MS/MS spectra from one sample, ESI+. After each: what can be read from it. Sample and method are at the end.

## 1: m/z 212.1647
x = 149.1329, i = 10000, label = C11H17+ (CH5NO2 lost); x = 81.0707, i = 9043, label = C6H9+; x = 93.0706, i = 6475, label = C7H9+; x = 67.0552, i = 5103, label = C5H7+; x = 195.1386, i = 4939, label = C12H19O2+ (NH3 lost)
x = 159.1173, i = 4714, label = C12H15+ (2 H2O + NH3 lost); x = 135.1173, i = 4636, label = C10H15+ (C2H7NO2 lost); x = 133.1017, i = 4253, label = C10H13+ (C2H9NO2 lost); x = 107.0862, i = 3914, label = C8H11+; x = 111.0810, i = 3413, label = C7H11O+
x = 95.0862, i = 3286, label = C7H11+; x = 121.1017, i = 3105, label = C9H13+ (C3H9NO2 lost); x = 177.1278, i = 3018, label = C12H17O+ (H2O + NH3 lost); x = 83.0863, i = 2952, label = C6H11+; x = 97.0655, i = 2881, label = C6H9O+
x = 69.0708, i = 2261, label = C5H9+; x = 151.1122, i = 1884, label = C10H15O+ (C2H7NO lost); x = 79.0551, i = 1851, label = C6H7+
Identity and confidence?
Composition C12H22NO2+; not identified further. Observed at 712 s.

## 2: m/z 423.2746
x = 351.2323, i = 10000, label = C24H31O2+ (H8O4 lost); x = 369.2430, i = 9863, label = C24H33O3+ (3 H2O lost); x = 333.2220, i = 5752, label = C24H29O+ (H10O5 lost); x = 323.2377, i = 4519, label = C23H31O+; x = 387.2536, i = 3979, label = C24H35O4+ (2 H2O lost)
x = 209.1333, i = 2866, label = C16H17+; x = 95.0861, i = 2827, label = C7H11+; x = 223.1488, i = 2822, label = C17H19+; x = 287.1647, i = 2791; x = 197.1330, i = 2712, label = C15H17+
x = 145.1014, i = 2455, label = C11H13+; x = 305.2263, i = 2432, label = C23H29+; x = 341.2480, i = 2291, label = C23H33O2+ (CH6O4 lost); x = 241.1592, i = 2262; x = 159.1171, i = 2217, label = C12H15+
x = 157.1015, i = 2209, label = C12H13+; x = 261.1477, i = 2185; x = 171.1171, i = 2175, label = C13H15+
Identity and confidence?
Level 3: related to the [M+H]+ ion of 3a-7,12-diketo-cholanic-acid, CC(CCC(=O)O)C1CCC2C3C(=O)CC4CC(O)CCC4(C)C3CC(=O)C12C, with +H2O (+18.0106 Da). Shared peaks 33, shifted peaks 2. Ion formula C24H39O6+. Probably water added: a hydrated form, or a less dehydrated ion of the same compound; the site is not known. The scaffold is a hypothesis. Observed at 712 s.

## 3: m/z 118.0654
x = 91.0549, i = 10000, label = C7H7+ (HCN lost); x = 118.0657, i = 8452, label = precursor; x = 72.0817, i = 3582; x = 55.0552, i = 952; x = 101.0605, i = 867
x = 59.0502, i = 641; x = 100.0482, i = 510; x = 76.0401, i = 505; x = 57.0344, i = 416; x = 56.0503, i = 225
x = 62.0247, i = 209
Identity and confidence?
Composition C8H8N+; not identified further. Observed at 730 s.

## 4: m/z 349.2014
x = 285.1855, i = 10000, label = C19H25O2+ (CH2O2 + H2O lost); x = 267.1750, i = 3821, label = C19H23O+ (CH6O4 lost); x = 285.1497, i = 3350, label = C18H21O3+ (C2H8O2 lost); x = 239.1798, i = 2820, label = C18H23+; x = 147.1172, i = 2288, label = C11H15+
x = 95.0862, i = 2064, label = C7H11+; x = 121.1016, i = 2028, label = C9H13+; x = 257.1905, i = 1848, label = C18H25O+ (C2H4O4 lost); x = 81.0706, i = 1716, label = C6H9+; x = 107.0861, i = 1639, label = C8H11+
x = 113.0966, i = 1625, label = C7H13O+; x = 135.1171, i = 1564, label = C10H15+; x = 93.0705, i = 1515, label = C7H9+; x = 167.1071, i = 1514, label = C10H15O2+; x = 133.1017, i = 1469, label = C10H13+
x = 277.2179, i = 1449, label = C18H29O2+ (C2O3 lost); x = 149.0965, i = 1392, label = C10H13O+; x = 295.1730, i = 1316
Annotation?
Composition C20H29O5+; not identified further. Observed at 729 s.

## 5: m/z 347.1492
x = 245.1177, i = 10000, label = C15H17O3+; x = 273.1491, i = 9819, label = C17H21O3+ (C2H2O3 lost); x = 273.1131, i = 6108, label = C16H17O4+ (C3H6O2 lost); x = 255.1385, i = 3633, label = C17H19O2+ (C2H4O4 lost); x = 301.1443, i = 3425, label = C18H21O4+ (CH2O2 lost)
x = 227.1075, i = 2627, label = C15H15O2+; x = 291.1234, i = 2605, label = C16H19O5+ (C3H4O lost); x = 227.1431, i = 2498, label = C16H19O+; x = 185.1330, i = 2372, label = C14H17+; x = 199.1123, i = 2220, label = C14H15O+
x = 229.1230, i = 2070, label = C15H17O2+; x = 201.0915, i = 2063, label = C13H13O2+; x = 81.0706, i = 1672, label = C6H9+; x = 95.0862, i = 1658, label = C7H11+; x = 109.1017, i = 1268, label = C8H13+
x = 275.2011, i = 1254; x = 107.0862, i = 1152, label = C8H11+; x = 253.0864, i = 1064, label = C16H13O3+ (C3H10O3 lost)
What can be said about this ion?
Composition C19H23O6+; not identified further. Observed at 722 s.

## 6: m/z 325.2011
x = 83.0499, i = 10000, label = C5H7O+; x = 289.1808, i = 5688, label = C18H25O3+ (2 H2O lost); x = 95.0862, i = 4617, label = C7H11+; x = 123.0808, i = 4341, label = C8H11O+; x = 271.1701, i = 3853, label = C18H23O2+ (3 H2O lost)
x = 325.2022, i = 3767, label = precursor; x = 81.0707, i = 3584, label = C6H9+; x = 109.1017, i = 3496, label = C8H13+; x = 261.1855, i = 3369; x = 121.1016, i = 3108, label = C9H13+
x = 107.0860, i = 3096, label = C8H11+; x = 133.1015, i = 2812, label = C10H13+; x = 93.0705, i = 2656, label = C7H9+; x = 119.0860, i = 2637, label = C9H11+; x = 136.1123, i = 2632
x = 109.0652, i = 2607, label = C7H9O+; x = 97.0654, i = 2393, label = C6H9O+; x = 145.1015, i = 2255, label = C11H13+
Identity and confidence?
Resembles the [M+H-H2O]+ spectrum of FA 18:2;O3 (m/z 311.2217); the precursor differs by +O -H2. (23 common, 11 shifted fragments) That gives C18H29O5+. The formula is firmer than the structure. Observed at 720 s.

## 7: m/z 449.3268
x = 271.2063, i = 10000, label = C19H27O+; x = 395.2953, i = 9067, label = C27H39O2+ (3 H2O lost); x = 253.1956, i = 6714; x = 137.0461, i = 4287; x = 211.1489, i = 3701, label = C16H19+
x = 413.3057, i = 3625, label = C27H41O3+ (2 H2O lost); x = 95.0862, i = 2964, label = C7H11+; x = 81.0707, i = 2939, label = C6H9+; x = 107.0861, i = 2389, label = C8H11+; x = 147.1172, i = 2035, label = C11H15+
x = 159.1171, i = 1973, label = C12H15+; x = 255.2115, i = 1969, label = C19H27+; x = 145.1015, i = 1830, label = C11H13+; x = 109.1016, i = 1788, label = C8H13+; x = 270.1981, i = 1666, label = C19H26O+•
x = 131.0859, i = 1584, label = C10H11+; x = 121.1017, i = 1521, label = C9H13+; x = 239.1802, i = 1520, label = C18H23+
Best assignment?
Composition C27H45O5+; not identified further. Class: Steroids and steroid derivatives. Observed at 730 s.
Chance of each structure: CC(CCC(O)C(C)C1C(O)CC2C3C(O)CC4CC(O)CCC4(C)C3CCC21C)C(=O)O as [M+H-H2O]+: 0.17; CC(CCC(O)C(C)C1CCC2C3C(O)CC4CC(O)CCC4(C)C3CC(O)C12C)C(=O)O as [M+H-H2O]+: 0.09; CC1CCC(C(C)C2CCC3C4C(O)CC5CC(O)CCC5(C)C4CC(O)C23C)OC1=O as [M+H]+: 0.03; CC(CCC(O)C(C)C(=O)O)C1C(O)CC2C3C(O)CC4CC(O)CCC4(C)C3CCC21C as [M+H-H2O]+: 0.03; not listed: 0.68

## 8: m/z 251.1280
x = 251.1274, i = 10000, label = precursor; x = 187.1123, i = 9028, label = C13H15O+ (CH2O2 + H2O lost); x = 145.1015, i = 6289, label = C11H13+; x = 111.0446, i = 5791, label = C6H7O2+; x = 233.1175, i = 5439, label = C14H17O3+ (H2O lost)
x = 215.1073, i = 5337, label = C14H15O2+ (2 H2O lost); x = 167.1070, i = 5205, label = C10H15O2+ (C4H4O2 lost); x = 205.1228, i = 5044, label = C13H17O2+ (CH2O2 lost); x = 163.1121, i = 4712, label = C11H15O+ (C3H4O3 lost); x = 123.0810, i = 4280, label = C8H11O+
x = 191.1068, i = 4211, label = C12H15O2+ (C2H4O2 lost); x = 159.1172, i = 3989, label = C12H15+ (C2H4O4 lost); x = 233.1542, i = 3701; x = 107.0861, i = 3630, label = C8H11+; x = 93.0706, i = 3521, label = C7H9+
x = 109.0654, i = 3408, label = C7H9O+; x = 173.0965, i = 3369, label = C12H13O+ (C2H6O3 lost); x = 149.0965, i = 3147, label = C10H13O+
Identity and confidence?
Composition C14H19O4+; not identified further. Observed at 719 s.

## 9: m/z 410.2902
x = 410.2909, i = 10000, label = precursor; x = 189.1641, i = 6626, label = C14H21+; x = 109.1016, i = 4771, label = C8H13+; x = 133.1015, i = 2827, label = C10H13+; x = 119.0859, i = 2808, label = C9H11+
x = 60.0817, i = 2734, label = C3H10N+; x = 85.0291, i = 2722, label = C4H5O2+; x = 67.0551, i = 2634, label = C5H7+; x = 99.0810, i = 2224, label = C6H11O+; x = 107.0861, i = 1387, label = C8H11+
x = 81.0706, i = 1311, label = C6H9+; x = 95.0861, i = 1289, label = C7H11+; x = 207.1749, i = 1219, label = C14H23O+; x = 144.1022, i = 1139, label = C7H14NO2+; x = 123.1172, i = 1131, label = C9H15+
x = 71.0864, i = 1077, label = C5H11+; x = 91.0548, i = 1027, label = C7H7+; x = 121.1016, i = 1013, label = C9H13+
Which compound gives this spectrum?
Lipid: CAR 16:3;O (C23H39NO5, [M+H]+). Only the carbons, unsaturation and extra oxygens of the chain are known. Observed at 718 s.

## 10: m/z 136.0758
x = 118.0655, i = 10000, label = C8H8N+ (H2O lost); x = 136.0759, i = 6665, label = precursor; x = 94.0657, i = 1355, label = C6H8N+ (C2H2O lost); x = 91.0548, i = 1093, label = C7H7+ (CH3NO lost); x = 119.0689, i = 342
x = 81.0706, i = 272; x = 93.0705, i = 230
Which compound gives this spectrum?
Composition C8H10NO+; not identified further. Observed at 728 s.

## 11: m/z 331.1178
x = 253.0862, i = 10000, label = C16H13O3+ (C2H6O3 lost); x = 271.0969, i = 3367, label = C16H15O4+ (C2H4O2 lost); x = 211.0758, i = 1722, label = C14H11O2+; x = 254.0897, i = 317
Which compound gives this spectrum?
C18H19O6+; most likely C18H18O6 as [M+H]+. No structure assigned. Observed at 717 s.
Chance of each structure for C18H18O6 [M+H]+: O=C(O)CCc1ccc(O)c(-c2cc(CCC(=O)O)ccc2O)c1: 0.30; O=C(O)CCc1ccc(Oc2cc(CCC(=O)O)ccc2O)cc1: 0.22; not listed: 0.48

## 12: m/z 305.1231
x = 133.1015, i = 10000, label = C10H13+; x = 81.0706, i = 9233, label = C6H9+; x = 95.0862, i = 7770, label = C7H11+; x = 161.0964, i = 6745, label = C11H13O+; x = 109.1017, i = 6725, label = C8H13+
x = 123.0808, i = 6112, label = C8H11O+; x = 179.1070, i = 6063, label = C11H15O2+; x = 259.1183, i = 6023, label = C12H19O6+ (CH2O2 lost); x = 121.1016, i = 4993, label = C9H13+; x = 95.0498, i = 4955, label = C6H7O+
x = 107.0860, i = 4696, label = C8H11+; x = 93.0705, i = 4579, label = C7H9+; x = 151.1122, i = 4233, label = C10H15O+; x = 67.0551, i = 4126, label = C5H7+; x = 123.1173, i = 3922, label = C9H15+
x = 205.1595, i = 3646; x = 99.0447, i = 3604, label = C5H7O2+; x = 91.0549, i = 3390, label = C7H7+
Identity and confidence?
C13H21O8+; most likely C13H20O8 as [M+H]+. No structure assigned. Observed at 711 s.
Chance of each structure for C13H20O8 [M+H]+: nonane-1,1,9,9-tetracarboxylic acid, O=C(O)C(CCCCCCCC(C(=O)O)C(=O)O)C(=O)O: 0.16; nonane-1,1,1,9-tetracarboxylic acid, O=C(O)CCCCCCCCC(C(=O)O)(C(=O)O)C(=O)O: 0.15; not listed: 0.69

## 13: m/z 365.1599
x = 273.1489, i = 10000, label = C17H21O3+ (C2H4O4 lost); x = 245.1176, i = 7612, label = C15H17O3+; x = 273.1130, i = 6572, label = C16H17O4+ (C3H8O3 lost); x = 301.1441, i = 6558, label = C18H21O4+ (CH2O2 + H2O lost); x = 291.1232, i = 5005, label = C16H19O5+ (C3H6O2 lost)
x = 319.1551, i = 2117, label = C18H23O5+ (CH2O2 lost); x = 222.1241, i = 1473; x = 255.1384, i = 1392, label = C17H19O2+; x = 227.1430, i = 1197, label = C16H19O+; x = 229.1228, i = 1084, label = C15H17O2+
x = 227.1077, i = 988, label = C15H15O2+; x = 185.1329, i = 974, label = C14H17+; x = 199.1123, i = 941, label = C14H15O+; x = 251.0671, i = 906; x = 201.0915, i = 903, label = C13H13O2+
x = 319.1270, i = 675; x = 247.1334, i = 582, label = C15H19O3+; x = 347.1496, i = 568, label = C19H23O6+ (H2O lost)
Annotation?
C19H25O7+; most likely C19H24O7 as [M+H]+. No structure assigned. Observed at 721 s.

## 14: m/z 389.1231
x = 371.1132, i = 10000, label = C20H19O7+ (H2O lost); x = 161.0600, i = 9375, label = C10H9O2+; x = 149.0600, i = 9292, label = C9H9O2+; x = 311.0921, i = 7617, label = C18H15O5+ (C2H6O3 lost); x = 285.1128, i = 6108, label = C17H17O4+
x = 203.0708, i = 4683, label = C12H11O3+; x = 195.0658, i = 3074, label = C10H11O4+; x = 253.0864, i = 2632, label = C16H13O3+; x = 136.0397, i = 2019; x = 137.0600, i = 1740, label = C8H9O2+
x = 153.0550, i = 1599, label = C8H9O3+; x = 327.1232, i = 1436, label = C19H19O5+ (CH2O3 lost); x = 325.1078, i = 1420, label = C19H17O5+ (CH2O2 + H2O lost); x = 283.0970, i = 1254, label = C17H15O4+; x = 175.0758, i = 1173, label = C11H11O2+
x = 150.0681, i = 1141, label = C9H10O2+•; x = 328.0946, i = 1095, label = C18H16O6+•; x = 247.0605, i = 1081, label = C13H11O5+
What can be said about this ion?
C20H21O8+; most likely C20H20O8 as [M+H]+. No structure assigned. Observed at 712 s.

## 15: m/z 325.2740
x = 95.0498, i = 10000, label = C6H7O+; x = 81.0706, i = 6226, label = C6H9+; x = 95.0861, i = 6147, label = C7H11+; x = 93.0705, i = 5991, label = C7H9+; x = 109.1017, i = 4851, label = C8H13+
x = 69.0707, i = 3733, label = C5H9+; x = 107.0861, i = 3711, label = C8H11+; x = 121.1016, i = 3679, label = C9H13+; x = 83.0862, i = 3567, label = C6H11+; x = 109.0653, i = 3481, label = C7H9O+
x = 123.1173, i = 3074, label = C9H15+; x = 149.1328, i = 2947, label = C11H17+; x = 135.1172, i = 2888, label = C10H15+; x = 111.0809, i = 2181, label = C7H11O+; x = 133.1015, i = 2106, label = C10H13+
x = 123.0809, i = 1891, label = C8H11O+; x = 127.0758, i = 1881, label = C7H11O2+; x = 163.1120, i = 1840, label = C11H15O+
Which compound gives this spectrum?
Composition C20H37O3+; not identified further. Observed at 735 s.

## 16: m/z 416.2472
x = 302.1425, i = 10000, label = C14H24NO4S+; x = 132.0116, i = 2178, label = C4H6NO2S+; x = 259.1003, i = 1017, label = C12H19O4S+; x = 256.1368, i = 889, label = C13H22NO2S+; x = 284.1319, i = 477, label = C14H22NO3S+
x = 195.0847, i = 313; x = 163.1119, i = 267; x = 223.0791, i = 251; x = 81.0705, i = 235; x = 135.1169, i = 233
x = 86.0608, i = 227; x = 121.1018, i = 223; x = 109.1018, i = 220; x = 95.0862, i = 219; x = 303.1457, i = 216
x = 86.0065, i = 212; x = 181.0500, i = 209; x = 97.0656, i = 201
Identity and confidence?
Formula C21H37NO5S ([M+H]+), rings plus double bonds: 4. No structure assigned. Observed at 731 s.

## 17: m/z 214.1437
x = 116.0711, i = 10000, label = C5H10NO2+ (C6H10O lost); x = 70.0660, i = 4019, label = C4H8N+; x = 81.0707, i = 2445, label = C6H9+; x = 111.0810, i = 989, label = C7H11O+; x = 99.0810, i = 887, label = C6H11O+
x = 214.1442, i = 753, label = precursor; x = 93.0705, i = 692, label = C7H9+; x = 112.0843, i = 673; x = 71.0864, i = 633, label = C5H11+; x = 168.1383, i = 622, label = C10H18NO+ (CH2O2 lost)
x = 97.0655, i = 574, label = C6H9O+; x = 109.1017, i = 573, label = C8H13+; x = 149.1329, i = 547; x = 107.0861, i = 540, label = C8H11+; x = 150.1363, i = 522
x = 95.0863, i = 448, label = C7H11+; x = 123.0810, i = 416, label = C8H11O+ (C3H9NO2 lost); x = 109.0653, i = 397
Annotation?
C11H20NO3+; most likely C11H19NO3 as [M+H]+. No structure assigned. Class: Carboxylic acids and derivatives. Observed at 719 s.
Chance of each structure for C11H19NO3 [M+H]+: 1-(4-methylpentanoyl)pyrrolidine-2-carboxylic acid, CC(C)CCC(=O)N1CCCC1C(=O)O (in silico): 0.11; 1-hexanoylpyrrolidine-2-carboxylic acid, CCCCCC(=O)N1CCCC1C(=O)O: 0.08; not listed: 0.81

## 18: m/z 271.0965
x = 211.0758, i = 10000, label = C14H11O2+ (C2H4O2 lost); x = 271.0972, i = 2817, label = precursor; x = 253.0864, i = 2283, label = C16H13O3+ (H2O lost); x = 165.1278, i = 1992; x = 147.1172, i = 1735
x = 121.1017, i = 753; x = 193.1229, i = 750; x = 95.0862, i = 718; x = 107.0861, i = 679, label = C8H11+; x = 123.0810, i = 673, label = C8H11O+
x = 97.0654, i = 645, label = C6H9O+; x = 235.1331, i = 623; x = 217.1228, i = 572; x = 175.1123, i = 568; x = 93.0706, i = 564, label = C7H9+
x = 109.1016, i = 559; x = 123.1173, i = 552; x = 81.0706, i = 524, label = C6H9+
What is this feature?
Ion formula probably C16H15O4+. Observed at 719 s.

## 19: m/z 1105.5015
x = 169.0763, i = 10000, label = C11H9N2+; x = 159.0920, i = 2773, label = C10H11N2+; x = 505.2094, i = 2756; x = 136.0760, i = 2620, label = C8H10NO+; x = 301.1553, i = 1979, label = C17H21N2O3+
x = 451.1986, i = 1891; x = 479.1939, i = 1865; x = 342.1453, i = 1654; x = 562.2307, i = 1569; x = 268.1451, i = 1455, label = C16H18N3O+
x = 477.2144, i = 1300; x = 580.2425, i = 889; x = 552.2471, i = 859; x = 181.0976, i = 751, label = C9H13N2O2+; x = 427.2358, i = 670
x = 314.1508, i = 626, label = C17H20N3O3+; x = 296.1403, i = 605, label = C17H18N3O2+; x = 270.1242, i = 604, label = C15H16N3O2+
What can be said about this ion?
Formula C56H68N10O14 ([M+H]+), rings plus double bonds: 28. No structure assigned. Observed at 736 s.

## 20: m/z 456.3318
x = 85.0290, i = 10000, label = C4H5O2+; x = 456.3324, i = 6421, label = precursor; x = 277.2164, i = 4033, label = C18H29O2+; x = 121.1014, i = 3521, label = C9H13+; x = 60.0816, i = 3384, label = C3H10N+
x = 135.1169, i = 2600, label = C10H15+; x = 144.1021, i = 1094, label = C7H14NO2+; x = 81.0705, i = 1043, label = C6H9+; x = 379.2484, i = 958, label = C22H35O5+ (C3H11NO lost); x = 149.1326, i = 940, label = C11H17+
x = 95.0860, i = 925, label = C7H11+; x = 361.2378, i = 898, label = C22H33O4+ (C3H13NO2 lost); x = 259.2060, i = 824; x = 107.0859, i = 766, label = C8H11+; x = 93.0704, i = 710, label = C7H9+
x = 165.1276, i = 680, label = C11H17O+; x = 67.0550, i = 651, label = C5H7+; x = 83.0862, i = 606, label = C6H11+
Identity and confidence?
CAR 18:2;O2, C25H45NO6, [M+H]+; acylcarnitine by its class-specific fragments. Observed at 718 s.

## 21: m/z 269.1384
x = 193.0865, i = 10000, label = C11H13O3+ (C3H8O2 lost); x = 163.1121, i = 9715, label = C11H15O+; x = 123.0808, i = 9003, label = C8H11O+; x = 151.0757, i = 8768, label = C9H11O2+; x = 233.1541, i = 6090
x = 191.1070, i = 6040, label = C12H15O2+ (C2H6O3 lost); x = 209.1176, i = 5582, label = C12H17O3+ (C2H4O2 lost); x = 145.1015, i = 5124, label = C11H13+; x = 251.1276, i = 5074, label = C14H19O4+ (H2O lost); x = 107.0860, i = 4954, label = C8H11+
x = 95.0861, i = 4898, label = C7H11+; x = 97.0654, i = 4858, label = C6H9O+; x = 109.0654, i = 4793, label = C7H9O+; x = 149.0965, i = 4755, label = C10H13O+; x = 81.0706, i = 4598, label = C6H9+
x = 205.1227, i = 4573, label = C13H17O2+ (CH2O2 + H2O lost); x = 187.1122, i = 4266, label = C13H15O+ (CH6O4 lost); x = 121.1016, i = 4260, label = C9H13+
Annotation?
Composition C14H21O5+; not identified further. Observed at 717 s.

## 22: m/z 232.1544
x = 72.0816, i = 10000, label = C4H10N+; x = 186.1495, i = 6221, label = C10H20NO2+ (CH2O2 lost); x = 86.0972, i = 5972, label = C5H12N+; x = 118.0868, i = 2883, label = C5H12NO2+; x = 132.1023, i = 1510, label = C6H14NO2+
x = 186.0921, i = 955; x = 60.0454, i = 883, label = C2H6NO+; x = 214.1307, i = 806; x = 109.1018, i = 574; x = 69.0708, i = 545, label = C5H9+
x = 123.1175, i = 541; x = 69.0344, i = 507; x = 196.1209, i = 478; x = 107.0861, i = 466; x = 55.0552, i = 444, label = C4H7+
x = 133.1016, i = 429; x = 213.1283, i = 398; x = 81.0706, i = 361
Annotation?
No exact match. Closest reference: a known compound, CCCC(NC(=O)CC)C(=O)O ([M+H]+ 174.1125), shifted by +58.0419 (+C3H6O). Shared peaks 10, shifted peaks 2. Ion C11H22NO4+, neutral C11H21NO4. Treat the relationship as a lead only. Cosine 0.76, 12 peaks. Observed at 714 s.

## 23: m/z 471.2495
x = 166.0865, i = 10000, label = C9H12NO2+; x = 120.0811, i = 6914, label = C8H10N+; x = 190.1230, i = 1031, label = C12H16NO+; x = 236.1285, i = 404, label = C13H18NO3+; x = 71.0500, i = 318
What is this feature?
Composition C26H35N2O6+; not identified further. Class: Carboxylic acids and derivatives. Observed at 723 s.
Chance of each structure for C13H17NO3 [2M+H]+: Phe-C4:0, CCCC(=O)NC(Cc1ccccc1)C(=O)O: 0.30; 2-(2-methylpropanoylamino)-3-phenylpropanoic acid, CC(C)C(=O)NC(Cc1ccccc1)C(=O)O: 0.19; not listed: 0.51

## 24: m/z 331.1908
x = 331.1912, i = 10000, label = precursor; x = 285.1857, i = 7607, label = C19H25O2+ (CH2O2 lost); x = 253.0864, i = 6689; x = 285.1497, i = 3596, label = C18H21O3+ (C2H6O lost); x = 239.1801, i = 3330, label = C18H23+ (C2H4O4 lost)
x = 271.0971, i = 2423; x = 267.1750, i = 2233, label = C19H23O+ (CH2O2 + H2O lost); x = 95.0861, i = 2174, label = C7H11+; x = 257.1544, i = 2137, label = C17H21O2+ (C3H6O2 lost); x = 313.1806, i = 1996, label = C20H25O3+ (H2O lost)
x = 239.1434, i = 1991, label = C17H19O+ (C3H8O3 lost); x = 267.1389, i = 1692, label = C18H19O2+ (C2H8O2 lost); x = 81.0706, i = 1624, label = C6H9+; x = 109.1017, i = 1569, label = C8H13+; x = 121.1016, i = 1565, label = C9H13+
x = 161.1328, i = 1512, label = C12H17+; x = 107.0860, i = 1467, label = C8H11+; x = 147.1171, i = 1340, label = C11H15+
What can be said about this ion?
Composition C20H27O4+; not identified further. Observed at 730 s.

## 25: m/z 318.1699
x = 206.0815, i = 10000, label = C11H12NO3+; x = 220.0971, i = 9131, label = C12H14NO3+ (C6H10O lost); x = 192.0660, i = 2384, label = C10H10NO3+; x = 300.1601, i = 2273, label = C18H22NO3+ (H2O lost); x = 121.1016, i = 676, label = C9H13+
x = 244.0974, i = 645, label = C14H14NO3+ (C4H10O lost); x = 180.0659, i = 547, label = C9H10NO3+; x = 258.1130, i = 263
What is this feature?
Composition C18H24NO4+; not identified further. Observed at 711 s.

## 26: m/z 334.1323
x = 122.0275, i = 10000, label = C3H8NO2S+; x = 164.0380, i = 3467, label = C5H10NO3S+; x = 135.0808, i = 3259, label = C9H11O+; x = 107.0861, i = 2732, label = C8H11+; x = 153.0914, i = 2451, label = C9H13O2+
x = 274.1117, i = 1843, label = C12H20NO4S+ (C2H4O2 lost); x = 118.0326, i = 1298, label = C4H8NOS+; x = 99.0447, i = 1210, label = C5H7O2+; x = 146.0274, i = 988, label = C5H8NO2S+; x = 228.1056, i = 975, label = C11H18NO2S+
x = 76.0225, i = 767, label = C2H6NS+; x = 81.0706, i = 761, label = C6H9+; x = 117.0703, i = 753, label = C9H9+; x = 93.0706, i = 752, label = C7H9+; x = 95.0862, i = 715, label = C7H11+
x = 79.0550, i = 688, label = C6H7+; x = 109.1019, i = 666, label = C8H13+; x = 219.1746, i = 617
Identity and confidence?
C14H24NO6S+; most likely C14H23NO6S as [M+H]+. No structure assigned. Class: Carboxylic acids and derivatives. Observed at 733 s.
Chance of each structure for C14H23NO6S [M+H]+: CC(=O)NC(CSC1CC(=O)OC1CCCCCO)C(=O)O: 0.08; CCCCC(O)C1OC(=O)CC1SCC(NC(C)=O)C(=O)O (in silico): 0.03; not listed: 0.89

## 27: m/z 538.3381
x = 148.0606, i = 10000, label = C5H10NO4+; x = 130.0502, i = 3943, label = C5H8NO3+; x = 102.0555, i = 1851, label = C4H8NO2+; x = 337.2532, i = 1478; x = 84.0451, i = 1477, label = C4H6NO+
x = 319.2426, i = 806; x = 355.2639, i = 715, label = C24H35O2+; x = 159.1171, i = 376; x = 484.3064, i = 376; x = 161.1327, i = 352
x = 166.0865, i = 290; x = 147.1171, i = 248; x = 120.0812, i = 227; x = 85.0655, i = 224; x = 502.3177, i = 221
x = 95.0861, i = 213; x = 173.1328, i = 204
Annotation?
C29H48NO8+; most likely C29H47NO8 as [M+H]+. No structure assigned. Class: Steroids and steroid derivatives. Observed at 723 s.

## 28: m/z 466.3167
x = 76.0401, i = 10000, label = C2H6NO2+; x = 337.2534, i = 7505, label = C24H33O+; x = 319.2429, i = 4170, label = C24H31+; x = 159.1173, i = 3284, label = C12H15+; x = 355.2639, i = 3040, label = C24H35O2+
x = 161.1329, i = 2739, label = C12H17+; x = 412.2856, i = 2157, label = C26H38NO3+ (3 H2O lost); x = 95.0862, i = 1816, label = C7H11+; x = 158.0815, i = 1794, label = C7H12NO3+; x = 173.1331, i = 1678
x = 199.1487, i = 1581, label = C15H19+; x = 147.1172, i = 1562, label = C11H15+; x = 211.1491, i = 1489, label = C16H19+; x = 213.1645, i = 1370, label = C16H21+; x = 175.1485, i = 1242, label = C13H19+
x = 185.1330, i = 1188, label = C14H17+; x = 85.0656, i = 1152, label = C5H9O+; x = 81.0707, i = 1133, label = C6H9+
Annotation?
C26H43NO6, seen as [M+H]+. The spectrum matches glycocholic acid, CC(CCC(=O)NCC(=O)O)C1CCC2C3C(O)CC4CC(O)CCC4(C)C3CC(O)C12C (MSI level 2). Alternative with the same formula: glycohyocholic acid (CC(CCC(=O)NCC(=O)O)C1CCC2C3C(O)C(O)C4CC(O)CCC4(C)C3CCC12C). Class: Steroids and steroid derivatives. Observed at 734 s.

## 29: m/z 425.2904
x = 227.1798, i = 10000, label = C17H23+; x = 353.2482, i = 9531, label = C24H33O2+ (H8O4 lost); x = 371.2589, i = 9443, label = C24H35O3+ (3 H2O lost); x = 335.2379, i = 2029, label = C24H31O+ (H10O5 lost); x = 159.1172, i = 1356, label = C12H15+
x = 211.1487, i = 1192, label = C16H19+; x = 225.1643, i = 1162, label = C17H21+; x = 139.0757, i = 1074, label = C8H11O2+; x = 389.2700, i = 975, label = C24H37O4+ (2 H2O lost); x = 245.1905, i = 969, label = C17H25O+
x = 271.1700, i = 912; x = 101.0603, i = 905, label = C5H9O2+; x = 145.1016, i = 881, label = C11H13+; x = 317.2276, i = 831; x = 239.1800, i = 805
x = 185.1329, i = 732, label = C14H17+; x = 133.1015, i = 720, label = C10H13+; x = 95.0862, i = 706, label = C7H11+
Best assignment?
C24H41O6+; most likely C24H40O6 as [M+H]+. No structure assigned. Class: Steroids and steroid derivatives. Observed at 731 s.
Chance of each structure for C24H40O6 [M+H]+: CC(CCC(=O)O)C1CCC2C3C(O)C(O)C4CC(O)CCC4(C)C3CC(O)C12C: 0.17; CC(CCC(=O)O)C1(O)CCC2C3C(O)CC4CC(O)CCC4(C)C3CC(O)C21C: 0.12; CC(CCC(=O)O)C1C(O)CC2C3C(O)CC4CC(O)CCC4(C)C3CC(O)C21C: 0.08; 1beta-Hydroxycholic acid, CC(CCC(=O)O)C1CCC2C3C(O)CC4CC(O)CC(O)C4(C)C3CC(O)C12C: 0.08; not listed: 0.55

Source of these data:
Species: Mus musculus
MS platform: Q-Exactive
Study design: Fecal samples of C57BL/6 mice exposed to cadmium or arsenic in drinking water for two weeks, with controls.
Time: 2 weeks exposure
Method: nanoLC Q-Exactive positive DDA
Strain: C57BL/6
Material: feces
Medium: drinking water
Study: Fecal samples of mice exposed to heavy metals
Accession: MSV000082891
